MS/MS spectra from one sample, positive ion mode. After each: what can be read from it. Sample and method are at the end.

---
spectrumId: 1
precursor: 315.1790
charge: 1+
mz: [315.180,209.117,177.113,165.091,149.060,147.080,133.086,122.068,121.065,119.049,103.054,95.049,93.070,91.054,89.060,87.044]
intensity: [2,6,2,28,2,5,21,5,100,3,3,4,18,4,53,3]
annotation: ["C16H27O6+ precursor","C12H17O3+",null,"C10H13O2+",null,"C10H11O+","C6H13O3+",null,"C8H9O+",null,null,"C6H7O+","C7H9+","C7H7+","C4H9O2+",null]
Result: Composition C16H27O6+; not identified further. Class: Phenol ethers. May be an in-source fragment. Confidence 1.00. Eluted at 386 s.

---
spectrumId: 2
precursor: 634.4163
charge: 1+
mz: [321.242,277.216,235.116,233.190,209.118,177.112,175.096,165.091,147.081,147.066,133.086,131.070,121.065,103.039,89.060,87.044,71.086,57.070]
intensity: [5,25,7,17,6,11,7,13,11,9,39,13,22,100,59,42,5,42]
annotation: ["C20H33O3+","C18H29O2+",null,"C16H25O+","C12H17O3+","C8H17O4+","C8H15O4+","C10H13O2+","C10H11O+","C6H11O4+","C6H13O3+","C6H11O3+","C8H9O+","C4H7O3+","C4H9O2+","C4H7O2+","C5H11+","C4H9+"]
Result: Likely formula C32H56O11 ([M+NH4]+, ion C32H60NO11+). Class: Benzene and substituted derivatives. Confidence 0.97. Eluted at 387 s.
Structure candidates for C32H56O11 [M+NH4]+, most likely first: CC(C)(C)CC(C)(C)c1ccc(OCCOCCOCCOCCOCCOCCOCCOCCOCC(=O)O)cc1 (in silico), p=0.09; CCCCCCCCc1ccccc1OCCOCCOCCOCCOCCOCCOCCOCCOCC(=O)O, p=0.06; CCCCCCCCc1ccc(OCCOCCOCCOCCOCCOCCOCCOCCOCC(=O)O)cc1, p=0.03; other, p=0.82

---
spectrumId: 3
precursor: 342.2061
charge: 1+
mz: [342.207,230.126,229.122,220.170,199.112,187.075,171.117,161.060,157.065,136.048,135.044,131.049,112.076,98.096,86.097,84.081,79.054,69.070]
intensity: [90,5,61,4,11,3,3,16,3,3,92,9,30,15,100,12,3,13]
annotation: ["C21H28NO3+ precursor",null,"C15H17O2+","C14H22NO+","C14H15O+","C12H11O2+","C13H15+","C10H9O2+","C11H9O+",null,"C8H7O2+","C9H7O+","C6H10NO+","C6H12N+","C5H12N+","C5H10N+ tetrahydropyridinium (piperidine type)","C6H7+","C5H9+"]
Result: [M+H]+, C21H27NO3, O=C(C=CCCCCC=Cc1ccc2c(c1)OCO2)N1CCCCC1, Pipernonaline [level 2]. Eluted at 387 s.

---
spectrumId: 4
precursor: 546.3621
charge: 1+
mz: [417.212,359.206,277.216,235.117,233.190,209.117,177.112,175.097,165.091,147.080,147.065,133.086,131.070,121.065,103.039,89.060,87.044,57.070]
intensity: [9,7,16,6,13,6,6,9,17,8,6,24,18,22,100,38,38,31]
annotation: ["C20H33O9+","C18H31O7+","C18H29O2+","C10H19O6+","C16H25O+","C12H17O3+","C8H17O4+","C8H15O4+","C10H13O2+","C10H11O+","C6H11O4+","C6H13O3+","C6H11O3+","C8H9O+","C4H7O3+","C4H9O2+","C4H7O2+","C4H9+"]
Result: Likely formula C28H48O9 ([M+NH4]+, ion C28H52NO9+). Confidence 0.98. Eluted at 387 s.
Structure candidates for C28H48O9 [M+NH4]+, most likely first: CC(C)(C)CC(C)(C)c1ccc(OCCOCCOCCOCCOCCOCCOCC(=O)O)cc1 (in silico), p=0.22; CCCCCCCCc1ccc(OCCOCCOCCOCCOCCOCCOCC(=O)O)cc1, p=0.06; other, p=0.72

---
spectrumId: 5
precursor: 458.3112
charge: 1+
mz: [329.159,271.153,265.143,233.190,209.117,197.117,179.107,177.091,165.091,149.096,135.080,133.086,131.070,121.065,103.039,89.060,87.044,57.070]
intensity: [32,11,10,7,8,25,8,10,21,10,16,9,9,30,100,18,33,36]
annotation: ["C16H25O7+","C14H23O5+",null,"C16H25O+","C12H17O3+","C11H17O3+","C11H15O2+","C11H13O2+","C10H13O2+","C10H13O+","C9H11O+",null,"C6H11O3+","C8H9O+","C4H7O3+",null,"C4H7O2+","C4H9+"]
Result: Likely formula C24H40O7 ([M+NH4]+, ion C24H44NO7+). Class: Benzene and substituted derivatives. Confidence 0.96. Eluted at 387 s.
Structure candidates for C24H40O7 [M+NH4]+, most likely first: CC(C)(C)CC(C)(C)c1ccc(OCCOCCOCCOCCOCC(=O)O)cc1 (in silico), p=0.19; other, p=0.81

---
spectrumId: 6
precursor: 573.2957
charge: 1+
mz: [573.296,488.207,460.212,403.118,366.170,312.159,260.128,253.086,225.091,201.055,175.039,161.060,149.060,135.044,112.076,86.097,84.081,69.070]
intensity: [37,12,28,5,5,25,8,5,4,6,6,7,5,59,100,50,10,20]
annotation: ["C34H41N2O6+ precursor","C29H30NO6+ loss of C5H11N","C28H30NO5+","C24H19O6+","C22H24NO4+","C19H22NO3+","C15H18NO3+","C16H13O3+","C15H13O2+","C12H9O3+","C10H7O3+","C10H9O2+","C9H9O2+","C8H7O2+","C6H10NO+","C5H12N+","C5H10N+","C5H9+"]
Result: Likely formula C34H40N2O6 ([M+H]+, ion C34H41N2O6+). Confidence 0.98. Eluted at 394 s.
Structure candidates for C34H40N2O6 [M+H]+, most likely first: O=C(C1C=CC(c2ccc3c(c2)OCO3)C(C(=O)N2CCCCC2)C1CCc1ccc2c(c1)OCO2)N1CCCCC1, p=0.30; O=C(C=CC1C(CCc2ccc3c(c2)OCO3)C(C(=O)N2CCCCC2)C1c1ccc2c(c1)OCO2)N1CCCCC1, p=0.11; other, p=0.59

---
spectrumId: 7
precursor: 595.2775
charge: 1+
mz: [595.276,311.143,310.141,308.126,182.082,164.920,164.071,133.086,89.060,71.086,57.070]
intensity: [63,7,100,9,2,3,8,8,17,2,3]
annotation: ["C34H40N2NaO6+ precursor",null,"C17H21NNaO3+","C17H19NNaO3+",null,null,"C9H10NO2+",null,null,null,null]
Result: Likely formula C34H40N2O6 ([M+Na]+, ion C34H40N2NaO6+). Class: Benzodioxoles. Another ion of the same compound would help confirm this. Confidence 0.92. Eluted at 394 s.

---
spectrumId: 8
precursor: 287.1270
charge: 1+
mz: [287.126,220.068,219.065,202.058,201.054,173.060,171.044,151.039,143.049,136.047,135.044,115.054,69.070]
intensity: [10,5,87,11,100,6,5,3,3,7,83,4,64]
annotation: ["C17H19O4+ precursor",null,"C12H11O4+ loss of C5H8",null,"C12H9O3+ loss of C5H10O","C11H9O2+","C11H7O2+",null,null,null,"C8H7O2+","C9H7+","C5H9+"]
Result: Composition C17H19O4+; not identified further. Class: Benzodioxoles. Confidence 0.97. Eluted at 395 s.

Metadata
Organism or sample type: Homo sapiens
Instrument: Q Exactive
Method: C18 RP UHPLC positive, Q Exactive
Material: stool
Treatment: stored in buffer
Study: Neurogerm Core buffer-stored samples.
